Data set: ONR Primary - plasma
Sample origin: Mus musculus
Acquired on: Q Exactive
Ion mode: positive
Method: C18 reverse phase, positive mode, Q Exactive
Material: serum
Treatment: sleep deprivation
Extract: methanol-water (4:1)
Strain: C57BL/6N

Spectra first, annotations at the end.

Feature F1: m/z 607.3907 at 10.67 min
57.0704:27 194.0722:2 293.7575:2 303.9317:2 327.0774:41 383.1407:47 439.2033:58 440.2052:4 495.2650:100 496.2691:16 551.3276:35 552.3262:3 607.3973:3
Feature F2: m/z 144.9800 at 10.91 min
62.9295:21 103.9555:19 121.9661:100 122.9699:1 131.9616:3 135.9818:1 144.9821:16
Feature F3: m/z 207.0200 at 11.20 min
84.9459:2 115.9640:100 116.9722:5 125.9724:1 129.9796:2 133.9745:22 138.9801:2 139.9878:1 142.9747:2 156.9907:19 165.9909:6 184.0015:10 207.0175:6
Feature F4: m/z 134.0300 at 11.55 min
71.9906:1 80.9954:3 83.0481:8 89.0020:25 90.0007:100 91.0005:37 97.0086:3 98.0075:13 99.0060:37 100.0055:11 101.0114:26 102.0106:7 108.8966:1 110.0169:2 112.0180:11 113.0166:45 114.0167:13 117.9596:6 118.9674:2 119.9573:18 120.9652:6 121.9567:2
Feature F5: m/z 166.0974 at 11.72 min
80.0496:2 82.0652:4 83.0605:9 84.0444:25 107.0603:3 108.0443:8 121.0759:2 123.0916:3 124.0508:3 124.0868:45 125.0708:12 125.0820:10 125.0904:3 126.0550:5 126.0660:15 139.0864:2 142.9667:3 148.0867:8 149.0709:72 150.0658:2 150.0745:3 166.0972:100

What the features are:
F1 (607.3907): Ion C38H56O4P+, likely [M+H]+ of C38H55O4P; structure open.
Candidates for C38H55O4P [M+H]+, with the chance of each: CC(C)(C)c1ccc(OP(=O)(Oc2ccc(C(C)(C)C)cc2C(C)(C)C)Oc2ccc(C(C)(C)C)cc2C(C)(C)C)cc1 (in silico) (0.15); (2-tert-butylphenyl) bis(2,4-ditert-butylphenyl) phosphate, CC(C)(C)c1ccc(OP(=O)(Oc2ccccc2C(C)(C)C)Oc2ccc(C(C)(C)C)cc2C(C)(C)C)c(C(C)(C)C)c1 (0.14); none of these (0.71)
F2 (144.9800): Unassigned.
F3 (207.0200): No annotation.
F4 (134.0300): Not annotated.
F5 (166.0974): The ion is C8H12N3O+.
